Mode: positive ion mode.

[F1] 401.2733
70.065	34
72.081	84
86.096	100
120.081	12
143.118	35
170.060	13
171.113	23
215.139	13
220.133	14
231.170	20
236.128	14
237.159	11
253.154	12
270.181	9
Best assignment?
Peaks explained: 143.118 C7H15N2O+, 86.096 C5H12N+, 72.081 C4H10N+. Ion C19H37N4O5+, likely [M+H]+ of C19H36N4O5; structure open. Likely class: Polypeptides. tR 2.6 min.

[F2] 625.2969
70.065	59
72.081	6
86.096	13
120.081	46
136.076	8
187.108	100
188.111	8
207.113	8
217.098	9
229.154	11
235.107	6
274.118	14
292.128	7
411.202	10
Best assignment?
Ion C31H41N6O8+, likely [M+H]+ of C31H40N6O8; structure open. Likely class: Polypeptides. tR 2.6 min.
Structure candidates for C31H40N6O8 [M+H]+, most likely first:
CC(NC(=O)C1CCCN1C(=O)C(Cc1ccccc1)NC(=O)CNC(=O)C(CO)NC(=O)C(N)Cc1ccccc1)C(=O)O (in silico) (0.21)
other (0.79)

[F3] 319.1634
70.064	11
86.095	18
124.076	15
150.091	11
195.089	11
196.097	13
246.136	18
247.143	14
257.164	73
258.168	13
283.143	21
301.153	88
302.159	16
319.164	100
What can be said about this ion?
Ion C17H23N2O4+, likely [M+H]+ of C17H22N2O4; structure open. tR 2.7 min.

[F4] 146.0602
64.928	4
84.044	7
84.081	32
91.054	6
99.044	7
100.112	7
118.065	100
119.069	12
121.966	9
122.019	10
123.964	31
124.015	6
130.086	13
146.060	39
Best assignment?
Fragment formulas: 118.065 C8H8N+, 91.054 C7H7+. Ion formula C9H8NO+; adduct and structure open. Likely class: Indoles and derivatives. tR 2.7 min.

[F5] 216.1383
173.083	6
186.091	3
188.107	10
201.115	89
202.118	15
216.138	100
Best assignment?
Ion formula C14H18NO+; adduct and structure open. tR 2.7 min.

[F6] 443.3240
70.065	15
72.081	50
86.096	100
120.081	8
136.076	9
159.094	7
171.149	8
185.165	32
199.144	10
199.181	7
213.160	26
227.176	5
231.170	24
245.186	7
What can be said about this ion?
Assigned ions: 86.096 C5H12N+, 72.081 C4H10N+. Ion C22H43N4O5+, likely [M+H]+ of C22H42N4O5; structure open. Likely class: Polypeptides. tR 2.7 min.

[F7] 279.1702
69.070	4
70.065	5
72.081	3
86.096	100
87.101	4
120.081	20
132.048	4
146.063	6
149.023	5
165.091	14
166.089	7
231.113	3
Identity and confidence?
Main product ions: 120.081 C8H10N+, 86.096 C5H12N+. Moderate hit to H-Leu-Phe-OH, C(N)(CC(C)C)C(=O)NC(Cc1ccccc1)C(=O)O; C15H22N2O3 as [M+H]+. The formula is firmer than the structure. Belongs to Organic acids and derivatives / Carboxylic acids and derivatives. tR 2.8 min.

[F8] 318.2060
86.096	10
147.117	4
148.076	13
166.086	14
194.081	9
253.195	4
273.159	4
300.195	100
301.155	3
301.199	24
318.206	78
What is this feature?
Ion formula C19H28NO3+; adduct and structure open. tR 2.8 min.

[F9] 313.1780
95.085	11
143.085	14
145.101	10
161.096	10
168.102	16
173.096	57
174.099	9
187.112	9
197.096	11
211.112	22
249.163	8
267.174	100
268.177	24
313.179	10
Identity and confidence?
Assigned ions: 267.174 C19H23O+, 173.096 C12H13O+. Ion formula C20H25O3+; adduct and structure open. tR 2.8 min.

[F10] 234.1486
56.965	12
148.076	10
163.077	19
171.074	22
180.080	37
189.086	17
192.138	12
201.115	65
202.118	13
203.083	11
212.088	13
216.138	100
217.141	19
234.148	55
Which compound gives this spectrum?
Ion formula C14H20NO2+; adduct and structure open. tR 2.8 min.

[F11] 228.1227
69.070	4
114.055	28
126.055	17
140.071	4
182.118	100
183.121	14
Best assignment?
Ion C11H18NO4+, likely [M+H]+ of C11H17NO4; structure open. Likely class: Carboxylic acids and derivatives. tR 2.8 min.
Structure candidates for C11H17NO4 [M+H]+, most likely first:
2-(2,6-dioxopiperidin-1-yl)-4-methylpentanoic acid, CC(C)CC(C(=O)O)N1C(=O)CCCC1=O (0.15)
2-(2,6-dioxopiperidin-1-yl)-3-methylpentanoic acid, CCC(C)C(C(=O)O)N1C(=O)CCCC1=O (0.14)
2-(2,6-dioxopiperidin-1-yl)hexanoic acid, CCCCC(C(=O)O)N1C(=O)CCCC1=O (0.08)
other (0.63)

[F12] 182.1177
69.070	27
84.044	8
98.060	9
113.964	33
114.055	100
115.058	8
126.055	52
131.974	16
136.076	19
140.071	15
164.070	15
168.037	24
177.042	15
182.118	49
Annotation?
Ion C10H16NO2+, likely [M+H]+ of C10H15NO2; structure open. tR 2.8 min.

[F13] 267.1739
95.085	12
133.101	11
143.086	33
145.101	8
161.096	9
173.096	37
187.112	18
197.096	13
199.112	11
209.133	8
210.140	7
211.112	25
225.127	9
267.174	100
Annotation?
Assigned ions: 211.112 C15H15O+, 187.112 C13H15O+, 173.096 C12H13O+, 143.086 C11H11+. Ion formula C19H23O+; adduct and structure open. tR 2.8 min.

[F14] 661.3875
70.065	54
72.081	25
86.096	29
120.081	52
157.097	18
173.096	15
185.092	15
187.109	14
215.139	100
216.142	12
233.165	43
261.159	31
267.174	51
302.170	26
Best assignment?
Ion C33H53N6O8+, likely [M+H]+ of C33H52N6O8; structure open. Likely class: Polypeptides. tR 2.9 min.
Structure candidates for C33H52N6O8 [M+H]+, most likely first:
CC(C)CC(NC(=O)C(N)Cc1ccccc1)C(=O)NC(C(=O)NC(CO)C(=O)N1CCCC1C(=O)NC(C(=O)O)C(C)C)C(C)C (in silico) (0.14)
other (0.86)

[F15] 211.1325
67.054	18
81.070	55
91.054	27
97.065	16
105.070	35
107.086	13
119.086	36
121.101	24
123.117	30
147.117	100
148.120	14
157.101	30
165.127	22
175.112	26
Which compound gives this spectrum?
Ion formula C12H19O3+; adduct and structure open. Possibly formed in the source. tR 2.9 min.

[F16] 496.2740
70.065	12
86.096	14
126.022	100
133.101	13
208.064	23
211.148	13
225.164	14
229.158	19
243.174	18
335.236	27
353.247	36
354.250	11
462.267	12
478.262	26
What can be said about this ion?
Fragment formulas: 478.262 C26H40NO5S+, 353.247 C24H33O2+, 335.236 C24H31O+, 126.022 C2H8NO3S+. Ion C26H42NO6S+, likely [M+H]+ of C26H41NO6S; structure open. Likely class: Steroids and steroid derivatives. tR 2.9 min.
Structure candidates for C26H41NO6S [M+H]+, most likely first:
CC(CCC(=O)NCCS(=O)(=O)O)C1CCC2C3CCC4CC(=O)CCC4(C)C3=CC(O)C12C (in silico) (0.12)
CC(CCC(=O)NCCS(=O)(=O)O)C1CCC2C3CC(O)C4=CC(=O)CCC4(C)C3CCC12C (in silico) (0.04)
other (0.84)

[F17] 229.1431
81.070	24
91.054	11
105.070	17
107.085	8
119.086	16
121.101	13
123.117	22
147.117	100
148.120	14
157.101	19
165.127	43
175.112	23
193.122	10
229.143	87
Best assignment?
Ion formula C12H21O4+; adduct and structure open. tR 2.9 min.

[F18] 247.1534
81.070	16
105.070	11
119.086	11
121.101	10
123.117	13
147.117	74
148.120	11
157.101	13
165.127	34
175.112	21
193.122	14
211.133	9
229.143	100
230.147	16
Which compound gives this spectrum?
Ion C12H23O5+, likely [M+H]+ of C12H22O5; structure open. tR 2.9 min.
Structure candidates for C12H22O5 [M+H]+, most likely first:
3-hydroxydodecanedioic acid, O=C(O)CCCCCCCCC(O)CC(=O)O (0.43)
6-hydroxydodecanedioic acid, O=C(O)CCCCCC(O)CCCCC(=O)O (0.08)
5-hydroxydodecanedioic acid, O=C(O)CCCCCCC(O)CCCC(=O)O (0.05)
other (0.44)

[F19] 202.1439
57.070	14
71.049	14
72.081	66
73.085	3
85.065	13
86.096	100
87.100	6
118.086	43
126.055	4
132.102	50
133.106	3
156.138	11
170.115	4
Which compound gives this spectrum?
Ion C10H20NO3+, likely [M+H]+ of C10H19NO3; structure open. Likely class: Carboxylic acids and derivatives. tR 2.9 min.

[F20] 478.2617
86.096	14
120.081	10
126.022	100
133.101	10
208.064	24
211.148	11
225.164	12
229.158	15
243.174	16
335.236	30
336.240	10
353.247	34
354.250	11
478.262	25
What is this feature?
Ion formula C26H40NO5S+; adduct and structure open. Likely class: Steroids and steroid derivatives. tR 2.9 min.

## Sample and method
Sample origin: Mus musculus
MS platform: Q-Exactive
Preparation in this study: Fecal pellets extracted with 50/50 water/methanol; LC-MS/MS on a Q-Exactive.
Medium: high-fat diet
Latitude and longitude as deposited: 32.84 N, 117.26 W
Material: feces
Time: collection 7
Extract: 50/50 water/methanol
Dose: 8 weeks
Cage: 2
Treatment: intermittent hypoxia (IHH)
Setting: In chamber
Genotype: LDLR knockout
Study: Mouse Fecal Metabolites
